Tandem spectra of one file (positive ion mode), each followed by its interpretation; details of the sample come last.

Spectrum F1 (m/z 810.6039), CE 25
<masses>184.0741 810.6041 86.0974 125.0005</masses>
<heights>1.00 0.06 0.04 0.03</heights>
C46H85NO8P+; most likely C46H84NO8P as [M+H]+. No structure assigned. Likely class: Glycerophospholipids. (p = 1.00). Retention time: 10.4 min.
Peak assignments: m/z 86.0974 C5H12N+ | m/z 184.0741 C5H15NO4P+ | m/z 810.6041 C46H85NO8P+ (precursor)

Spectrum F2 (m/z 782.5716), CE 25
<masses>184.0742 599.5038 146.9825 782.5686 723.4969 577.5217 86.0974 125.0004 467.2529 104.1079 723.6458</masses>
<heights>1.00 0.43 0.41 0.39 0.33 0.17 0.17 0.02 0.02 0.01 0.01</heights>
The ion is C42H82NNaO8P+. (p = 0.97). Retention time: 10.4 min.
Peak assignments: m/z 86.0974 C5H12N+ | m/z 146.9825 C2H5NaO4P+ | m/z 599.5038 C37H68NaO4+ | m/z 723.4969 C39H73NaO8P+ (loss of C3H9N) | m/z 782.5686 C42H82NNaO8P+ (precursor)

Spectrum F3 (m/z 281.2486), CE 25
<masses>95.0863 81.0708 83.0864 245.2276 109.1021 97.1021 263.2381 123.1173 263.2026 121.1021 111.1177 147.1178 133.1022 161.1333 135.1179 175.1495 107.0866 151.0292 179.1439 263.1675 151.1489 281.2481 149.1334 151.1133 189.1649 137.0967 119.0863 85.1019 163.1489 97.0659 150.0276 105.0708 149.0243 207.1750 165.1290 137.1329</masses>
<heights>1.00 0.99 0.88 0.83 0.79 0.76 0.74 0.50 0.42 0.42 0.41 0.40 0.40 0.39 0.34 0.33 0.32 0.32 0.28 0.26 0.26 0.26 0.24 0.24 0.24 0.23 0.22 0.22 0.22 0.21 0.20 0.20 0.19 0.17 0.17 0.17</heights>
The ion is C18H33O2+. (p = 1.00). Retention time: 10.4 min.
Peak assignments: m/z 81.0708 C6H9+ | m/z 83.0864 C6H11+ | m/z 85.1019 C6H13+ | m/z 95.0863 C7H11+ | m/z 97.0659 C6H9O+ | m/z 97.1021 C7H13+ | m/z 105.0708 C8H9+ | m/z 107.0866 C8H11+ | m/z 109.1021 C8H13+ | m/z 111.1177 C8H15+ | m/z 119.0863 C9H11+ | m/z 123.1173 C9H15+ | m/z 133.1022 C10H13+ | m/z 135.1179 C10H15+ | m/z 137.0967 C9H13O+ | m/z 137.1329 C10H17+ | m/z 147.1178 C11H15+ | m/z 149.1334 C11H17+ | m/z 151.1133 C10H15O+ | m/z 151.1489 C11H19+ | m/z 163.1489 C12H19+ | m/z 165.1290 C11H17O+ | m/z 179.1439 C12H19O+ | m/z 245.2276 C18H29+ (loss of 2 H2O) | m/z 263.2381 C18H31O+ (loss of H2O) | m/z 281.2481 C18H33O2+ (precursor)

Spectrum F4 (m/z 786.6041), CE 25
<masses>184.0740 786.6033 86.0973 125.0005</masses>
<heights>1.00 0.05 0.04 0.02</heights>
The ion is C44H85NO8P+. (p = 1.00). Retention time: 10.3 min.
Peak assignments: m/z 86.0973 C5H12N+ | m/z 184.0740 C5H15NO4P+ | m/z 786.6033 C44H85NO8P+ (precursor)

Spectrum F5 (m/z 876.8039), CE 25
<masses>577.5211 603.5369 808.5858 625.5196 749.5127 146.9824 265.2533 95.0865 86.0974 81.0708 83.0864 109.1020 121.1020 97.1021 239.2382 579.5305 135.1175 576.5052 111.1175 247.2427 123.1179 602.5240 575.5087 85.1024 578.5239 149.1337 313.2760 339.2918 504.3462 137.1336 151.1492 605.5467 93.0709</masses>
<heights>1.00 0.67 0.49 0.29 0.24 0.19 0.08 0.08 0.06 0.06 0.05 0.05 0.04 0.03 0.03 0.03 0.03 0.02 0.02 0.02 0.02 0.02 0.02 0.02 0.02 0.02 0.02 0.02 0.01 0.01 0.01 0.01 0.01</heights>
[M+NH4]+ of TG 52:2, C55H102O6 (rule-based lipid annotation). Sum composition; the individual chains are not resolved. Retention time: 10.3 min.
Peak assignments: m/z 81.0708 C6H9+ | m/z 83.0864 C6H11+ | m/z 95.0865 C7H11+ | m/z 109.1020 C8H13+

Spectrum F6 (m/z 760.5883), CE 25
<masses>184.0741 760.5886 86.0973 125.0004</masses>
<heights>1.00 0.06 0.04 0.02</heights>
C42H83NO8P+; most likely C42H82NO8P as [M+H]+. No structure assigned. (p = 0.94). Retention time: 10.4 min.
Peak assignments: m/z 86.0973 C5H12N+ | m/z 184.0741 C5H15NO4P+ | m/z 760.5886 C42H83NO8P+ (precursor)

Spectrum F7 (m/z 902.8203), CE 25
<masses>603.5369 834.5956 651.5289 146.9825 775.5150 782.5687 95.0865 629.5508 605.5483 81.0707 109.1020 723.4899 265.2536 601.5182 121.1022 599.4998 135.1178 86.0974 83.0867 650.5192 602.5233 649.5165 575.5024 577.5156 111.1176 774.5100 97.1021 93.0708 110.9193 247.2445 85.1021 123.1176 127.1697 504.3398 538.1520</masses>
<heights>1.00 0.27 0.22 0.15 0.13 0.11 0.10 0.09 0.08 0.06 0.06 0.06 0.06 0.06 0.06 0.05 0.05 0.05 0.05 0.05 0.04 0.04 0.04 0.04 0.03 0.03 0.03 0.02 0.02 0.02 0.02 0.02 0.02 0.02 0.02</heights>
Lipid: TG 54:3 (C57H104O6, [M+NH4]+). Retention time: 10.4 min.
Peak assignments: m/z 81.0707 C6H9+ | m/z 83.0867 C6H11+ | m/z 95.0865 C7H11+ | m/z 109.1020 C8H13+ | m/z 135.1178 C10H15+

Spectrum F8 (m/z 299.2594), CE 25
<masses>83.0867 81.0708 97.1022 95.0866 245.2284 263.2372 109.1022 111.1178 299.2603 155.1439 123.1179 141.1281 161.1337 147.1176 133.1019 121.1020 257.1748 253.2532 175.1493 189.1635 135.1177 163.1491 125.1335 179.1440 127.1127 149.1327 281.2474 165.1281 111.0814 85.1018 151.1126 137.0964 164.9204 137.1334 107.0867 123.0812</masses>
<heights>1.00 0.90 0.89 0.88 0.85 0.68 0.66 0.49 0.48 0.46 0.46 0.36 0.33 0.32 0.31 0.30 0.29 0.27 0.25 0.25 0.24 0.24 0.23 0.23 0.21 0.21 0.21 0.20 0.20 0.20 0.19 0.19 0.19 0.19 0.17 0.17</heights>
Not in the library, but it fragments like FA 18:2 offset by +18.0106 = +H2O. That gives C18H35O3+. Probably water added: a hydrated form, or a less dehydrated ion of the same compound; the site is not known. Treat the relationship as a lead only. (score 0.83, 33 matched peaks). Retention time: 10.3 min.
Peak assignments: m/z 81.0708 C6H9+ | m/z 83.0867 C6H11+ | m/z 85.1018 C6H13+ | m/z 95.0866 C7H11+ | m/z 97.1022 C7H13+ | m/z 107.0867 C8H11+ | m/z 109.1022 C8H13+ | m/z 111.0814 C7H11O+ | m/z 111.1178 C8H15+ | m/z 123.0812 C8H11O+ | m/z 123.1179 C9H15+ | m/z 125.1335 C9H17+ | m/z 127.1127 C8H15O+ | m/z 133.1019 C10H13+ | m/z 135.1177 C10H15+ | m/z 137.0964 C9H13O+ | m/z 137.1334 C10H17+ | m/z 141.1281 C9H17O+ | m/z 147.1176 C11H15+ | m/z 149.1327 C11H17+ | m/z 151.1126 C10H15O+ | m/z 155.1439 C10H19O+ | m/z 161.1337 C12H17+ | m/z 163.1491 C12H19+ | m/z 245.2284 C18H29+ (loss of 3 H2O) | m/z 299.2603 C18H35O3+ (precursor)

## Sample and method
Species: Mus musculus
Instrument: Thermo Q Exactive Plus Orbitrap
Time: 16 weeks
Treatment: high-fat diet
Material: liver
Method: positive mode, reversed phase C18
Genotype: LBP overexpression knock-in (LBP KI/KI)
Sample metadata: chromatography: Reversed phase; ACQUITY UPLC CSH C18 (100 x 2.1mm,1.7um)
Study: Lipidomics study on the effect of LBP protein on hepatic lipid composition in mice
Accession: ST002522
